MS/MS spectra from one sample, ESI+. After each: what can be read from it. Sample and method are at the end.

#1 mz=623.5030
major (above 20% of base peak) at m/z 199.076 [C13H11O2+]	241.085 [C15H13O3+]	297.147	353.214 [C23H29O3+]	567.445 [C37H59O4+ (loss of C4H8)]	623.508 [C41H67O4+ (precursor)].
moderate (5-20%) at m/z 95.083	239.237 [C16H31O+]	241.190	606.611.
minor (below 5%) at m/z 81.071	83.086 [C6H11+]	85.105	255.135	255.150	367.346	563.308.
Best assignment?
Ion formula C41H67O4+; adduct and structure open. (p = 0.93). Eluted at 580 s.

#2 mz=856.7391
major (above 20% of base peak) at m/z 856.737 [C54H98NO6+ (precursor)].
moderate (5-20%) at m/z 559.472 [C36H63O4+]	561.488 [C36H65O4+]	597.489 [C39H65O4+]	599.502 [C39H67O4+]	839.712 [C54H95O6+ (loss of NH3)].
minor (below 5%) at m/z 261.224 [C18H29O+]	263.236	337.274 [C21H37O3+]	369.354 [C27H45+]	557.456 [C36H61O4+]	563.518	571.464	573.488 [C37H65O4+]	575.502 [C37H67O4+]	583.470 [C38H63O4+]	585.492	601.530	617.518 [C39H69O5+]	761.499	821.700 [C54H93O5+ (loss of H2O + NH3)]	853.973.
Identity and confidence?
[M+NH4]+ of TG 51:5, C54H94O6 (rule-based lipid annotation). Eluted at 597 s.

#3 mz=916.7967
major (above 20% of base peak) at m/z 599.504 [C39H67O4+]	881.758 [C57H101O6+ (loss of H2O + NH3)]	916.795 [C57H106NO7+ (precursor)].
moderate (5-20%) at m/z 603.536 [C39H71O4+]	863.748 [C57H99O5+ (loss of 2 H2O + NH3)].
minor (below 5%) at m/z 243.212	261.222 [C18H29O+]	317.248	339.290	577.518	578.523	579.526	597.487	601.517 [C39H69O4+]	617.511	625.517	898.784	899.761.
What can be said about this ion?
Best ion formula, uncertain: C57H106NO7+. Eluted at 564 s.

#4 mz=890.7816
major (above 20% of base peak) at m/z 573.487 [C37H65O4+]	577.518 [C37H69O4+]	599.502	855.740 [C55H99O6+ (loss of H2O + NH3)]	890.776 [C55H104NO7+ (precursor)].
moderate (5-20%) at m/z 261.221 [C18H29O+]	837.732 [C55H97O5+ (loss of 2 H2O + NH3)].
minor (below 5%) at m/z 243.211 [C18H27+]	313.273	317.248	339.289	499.449	525.464	575.502 [C37H67O4+]	591.496	617.510	852.994	872.767	873.742.
What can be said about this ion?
Likely formula C55H100O7 ([M+NH4]+, ion C55H104NO7+). Class: Glycerolipids. (p = 0.99). Eluted at 559 s.

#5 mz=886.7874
major (above 20% of base peak) at m/z 589.518 [C38H69O4+]	886.782 [C56H104NO6+ (precursor)].
moderate (5-20%) at m/z 587.501 [C38H67O4+]	599.502 [C39H67O4+]	601.516	613.516	869.754.
minor (below 5%) at m/z 263.236	339.288	549.485	551.504	561.488	563.503 [C36H67O4+]	573.484	575.502 [C37H67O4+]	577.515	591.534 [C38H71O4+]	603.533 [C39H71O4+]	615.529	627.534 [C41H71O4+]	851.742	868.844.
Annotation?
Ion formula C56H104NO6+; adduct and structure open. Class: Glycerolipids. (p = 1.00). Eluted at 624 s.

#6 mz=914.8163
major (above 20% of base peak) at m/z 88.113	603.535 [C39H71O4+]	897.754.
moderate (5-20%) at m/z 369.353 [C27H45+]	577.516	601.512	615.487.
minor (below 5%) at m/z 59.063	264.267	575.498	579.523	610.593	879.724	879.751	897.626	911.851.
What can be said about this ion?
Ion formula C58H108NO6+; adduct and structure open. Class: Glycerolipids. (p = 0.99). Eluted at 602 s.

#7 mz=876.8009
major (above 20% of base peak) at m/z 577.518 [C37H69O4+]	603.533 [C39H71O4+]	876.799 [C55H106NO6+ (precursor)].
moderate (5-20%) at m/z 265.254 [C18H33O+]	575.504 [C37H67O4+]	579.094	579.530	859.776 [C55H103O6+ (loss of NH3)]	873.986.
minor (below 5%) at m/z 239.238	247.243	313.275	339.291	575.667	578.530	578.889	579.281	579.459	601.599	605.143	605.545	841.762.
What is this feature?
Level 3: TG 52:2 | C55H102O6 | [M+NH4]+. Eluted at 637 s.

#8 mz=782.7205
major (above 20% of base peak) at m/z 509.455 [C32H61O4+]	523.471 [C33H63O4+]	537.486 [C34H65O4+]	782.720 [C48H96NO6+ (precursor)].
moderate (5-20%) at m/z 551.501 [C35H67O4+].
minor (below 5%) at m/z 184.074	211.201	219.184	225.221	239.242	369.350	370.356	481.422	495.444 [C31H59O4+]	507.830	509.418	521.801	565.497	565.520.
Best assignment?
[M+NH4]+ of TG 45:0, C48H92O6 (rule-based lipid annotation). Eluted at 612 s.

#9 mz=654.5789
major (above 20% of base peak) at m/z 369.352 [C27H45+]	637.555 [C43H73O3+ (loss of NH3)].
moderate (5-20%) at m/z 269.212 [C16H29O3+]	654.582 [C43H76NO3+ (precursor)].
minor (below 5%) at m/z 109.100	119.084	123.116	147.118	149.131	161.133 [C12H17+]	175.147	215.175	217.193	233.229	243.207	251.198	257.224	259.242	287.270	637.291	637.301	637.319.
What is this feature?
Likely formula C43H72O3 ([M+NH4]+, ion C43H76NO3+). Class: Steroids and steroid derivatives. (p = 0.98). Eluted at 573 s.

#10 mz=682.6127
major (above 20% of base peak) at m/z 367.337 [C27H43+]	369.352 [C27H45+]	647.577 [C45H75O2+ (loss of H2O + NH3)].
moderate (5-20%) at m/z 682.618 [C45H80NO3+ (precursor)].
minor (below 5%) at m/z 135.117	147.117	161.133	175.148	189.164	215.180	233.227	243.211	257.227	259.243	279.233	287.274	368.174	664.604.
Identity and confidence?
Ion formula C45H80NO3+; adduct and structure open. Class: Steroids and steroid derivatives. (p = 1.00). Eluted at 561 s.

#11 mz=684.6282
major (above 20% of base peak) at m/z 369.352 [C27H45+]	649.594 [C45H77O2+ (loss of H2O + NH3)].
moderate (5-20%) at m/z 384.337	385.337	667.600 [C45H79O3+ (loss of NH3)]	684.625 [C45H82NO3+ (precursor)].
minor (below 5%) at m/z 147.116	161.135	175.148	243.208	259.245	281.245	316.231	367.337 [C27H43+]	368.340	370.350	371.349	371.366	383.329	439.380	467.406	666.633.
What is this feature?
Lipid CE 18:1;O (C45H78O3, [M+NH4]+); chains and positions are not fixed. (p = 0.91). Eluted at 573 s.

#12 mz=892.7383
major (above 20% of base peak) at m/z 892.750 [C57H98NO6+ (precursor)].
moderate (5-20%) at m/z 547.471 [C35H63O4+]	573.487 [C37H65O4+]	575.503 [C37H67O4+]	577.518 [C37H69O4+]	593.512 [C37H69O5+]	601.519 [C39H69O4+]	619.529 [C39H71O5+]	875.721	875.767.
minor (below 5%) at m/z 263.238 [C18H31O+]	311.239 [C22H31O+]	369.351 [C27H45+]	451.376 [C28H51O4+]	493.386	571.473 [C37H63O4+]	579.531	591.496 [C37H67O5+]	595.473 [C39H63O4+]	621.490 [C41H65O4+]	647.505 [C43H67O4+]	857.751.
What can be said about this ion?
triacylglycerol; TG 54:8; C57H94O6; [M+NH4]+. Eluted at 592 s.

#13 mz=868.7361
major (above 20% of base peak) at m/z 868.738 [C55H98NO6+ (precursor)].
moderate (5-20%) at m/z 571.471 [C37H63O4+]	573.487 [C37H65O4+]	597.484	851.712 [C55H95O6+ (loss of NH3)].
minor (below 5%) at m/z 243.209	261.222 [C18H29O+]	311.258	337.274 [C21H37O3+]	547.469	569.457 [C37H61O4+]	575.503 [C37H67O4+]	595.469	599.502 [C39H67O4+]	601.518 [C39H69O4+]	623.504	833.702 [C55H93O5+ (loss of H2O + NH3)]	865.952.
Best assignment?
Lipid: TG 52:6 (C55H94O6, [M+NH4]+). Only the total of carbons and double bonds is known. Eluted at 592 s.

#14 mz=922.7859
major (above 20% of base peak) at m/z 575.503 [C37H67O4+]	601.519 [C39H69O4+]	625.519 [C41H69O4+]	649.518 [C43H69O4+]	905.759 [C59H101O6+ (loss of NH3)]	922.782 [C59H104NO6+ (precursor)].
moderate (5-20%) at m/z 577.519 [C37H69O4+]	603.533 [C39H71O4+]	623.503 [C41H67O4+].
minor (below 5%) at m/z 203.180 [C15H23+]	263.238	269.227 [C20H29+]	287.237 [C20H31O+]	295.242	313.257	337.275 [C21H37O3+]	339.289 [C21H39O3+]	573.485	599.502 [C39H67O4+]	651.534	887.748 [C59H99O5+ (loss of H2O + NH3)]	919.817.
Identity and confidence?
Level 3: TG 56:7 | C59H100O6 | [M+NH4]+. Eluted at 615 s.

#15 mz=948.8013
major (above 20% of base peak) at m/z 948.798 [C61H106NO6+ (precursor)].
moderate (5-20%) at m/z 603.532 [C39H71O4+]	627.531	931.771.
minor (below 5%) at m/z 88.113	203.181 [C15H23+]	269.226 [C20H29+]	287.238 [C20H31O+]	311.237 [C22H31O+]	341.306 [C21H41O3+]	601.513	625.519 [C41H69O4+]	644.632 [C43H82NO2+]	647.502 [C43H67O4+]	649.516	651.534 [C43H71O4+]	929.738.
Best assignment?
Ion formula C61H106NO6+; adduct and structure open. Class: Glycerolipids. (p = 1.00). Eluted at 625 s.

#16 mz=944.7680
major (above 20% of base peak) at m/z 944.770 [C61H102NO6+ (precursor)].
moderate (5-20%) at m/z 599.501 [C39H67O4+]	623.503 [C41H67O4+]	927.778.
minor (below 5%) at m/z 203.179 [C15H23+]	269.225	287.235	313.273 [C19H37O3+]	337.271	339.292 [C21H39O3+]	369.354 [C27H45+]	615.499 [C39H67O5+]	617.512 [C39H69O5+]	625.518 [C41H69O4+]	631.561	633.576	643.527 [C41H71O5+]	645.501	645.547 [C41H73O5+]	647.499	671.500	909.791.
Best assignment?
triacylglycerol; TG 58:10; C61H98O6; [M+NH4]+. Eluted at 603 s.

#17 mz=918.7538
major (above 20% of base peak) at m/z 918.754 [C59H100NO6+ (precursor)].
moderate (5-20%) at m/z 369.351 [C27H45+]	573.486 [C37H65O4+]	597.486 [C39H65O4+]	599.501 [C39H67O4+]	621.485 [C41H65O4+]	901.725 [C59H97O6+ (loss of NH3)].
minor (below 5%) at m/z 166.097	285.222 [C20H29O+]	311.237 [C22H31O+]	337.274 [C21H37O3+]	601.515	603.537 [C39H71O4+]	605.548 [C39H73O4+]	617.512 [C39H69O5+]	619.524	623.501 [C41H67O4+]	626.514 [C40H68NO4+]	645.549	647.503 [C43H67O4+]	883.716 [C59H95O5+ (loss of H2O + NH3)]	915.807.
What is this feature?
Level 3: TG 56:9 | C59H96O6 | [M+NH4]+. Sum composition; the individual chains are not resolved. Eluted at 592 s.

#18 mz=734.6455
major (above 20% of base peak) at m/z 397.384 [C29H49+]	699.608 [C49H79O2+ (loss of H2O + NH3)].
moderate (5-20%) at m/z 303.232 [C20H31O2+]	395.367 [C29H47+]	734.645 [C49H84NO3+ (precursor)].
minor (below 5%) at m/z 135.117	147.117	161.133	175.148	203.179	243.211	257.227	287.273	315.305	369.352	716.632.
Which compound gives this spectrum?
Likely formula C49H80O3 ([M+NH4]+, ion C49H84NO3+). Class: Steroids and steroid derivatives. (p = 0.96). Eluted at 574 s.
Chance of each structure for C49H80O3 [M+NH4]+: 0.06 CCCCCC=CCC=CCC=CC=CC(O)CCCC(=O)OC1CCC2(C)C(=CCC3C2CCC2(C)C(C(C)CCC(CC)C(C)C)CCC32)C1 (in silico); 0.04 CCCCCC(O)C=CC=CCC=CCC=CCCCC(=O)OC1CCC2(C)C(=CCC3C2CCC2(C)C(C(C)CCC(CC)C(C)C)CCC32)C1 (in silico); 0.90 none of these

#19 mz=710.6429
major (above 20% of base peak) at m/z 369.352 [C27H45+]	395.368 [C29H47+]	397.385 [C29H49+]	675.609 [C47H79O2+ (loss of H2O + NH3)].
moderate (5-20%) at m/z 367.336 [C27H43+]	710.642 [C47H84NO3+ (precursor)].
minor (below 5%) at m/z 147.115	149.137	161.132	175.145	215.179	243.211	257.227	279.233	287.282	299.276	315.304	341.210	342.208	370.358	413.376 [C29H49O+]	693.617.
Which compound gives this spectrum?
Likely formula C47H80O3 ([M+NH4]+, ion C47H84NO3+). Class: Steroids and steroid derivatives. (p = 0.97). Eluted at 578 s.
Chance of each structure for C47H80O3 [M+NH4]+: 0.07 CCC=CCC=CCC=CCCCCCCCC(=O)OC1(O)CCCC2CCC3C4CCC(C(C)CCC(CC)C(C)C)C4(C)CCC3C21C; 0.06 CCCCCC=CC=CC(O)CCCCCCCC(=O)OC1CCC2(C)C(=CCC3C2CCC2(C)C(C(C)CCC(CC)C(C)C)CCC32)C1 (in silico); 0.05 CCCCCC(O)C=CC=CCCCCCCCC(=O)OC1CCC2(C)C(=CCC3C2CCC2(C)C(C(C)CCC(CC)C(C)C)CCC32)C1 (in silico); 0.04 CCCCCC1OC1CC=CCCCCCCCC(=O)OC1CCC2(C)C(=CCC3C2CCC2(C)C(C(C)CCC(CC)C(C)C)CCC32)C1 (in silico); 0.78 none of these

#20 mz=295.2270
major (above 20% of base peak) at m/z 179.144 [C12H19O+]	277.217 [C18H29O2+ (loss of H2O)]	295.228 [C18H31O3+ (precursor)].
moderate (5-20%) at m/z 79.055 [C6H7+]	81.071	93.070 [C7H9+]	121.103	135.117 [C10H15+]	151.112 [C10H15O+].
minor (below 5%) at m/z 67.056	71.088	81.035	95.051	95.086	99.081 [C6H11O+]	107.087 [C8H11+]	133.102 [C10H13+]	149.133	161.132 [C12H17+]	221.154	241.198	259.206 [C18H27O+ (loss of 2 H2O)].
Which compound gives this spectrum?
Ion formula C18H31O3+; adduct and structure open. (p = 1.00). Eluted at 570 s.

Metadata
Organism: Rattus norvegicus
Time: 52 weeks of diet
Treatment: ad libitum feeding
Material: plasma
Method: reversed phase LC-QTOF
Feeding state: Fast
Genotype: high capacity runner
Title: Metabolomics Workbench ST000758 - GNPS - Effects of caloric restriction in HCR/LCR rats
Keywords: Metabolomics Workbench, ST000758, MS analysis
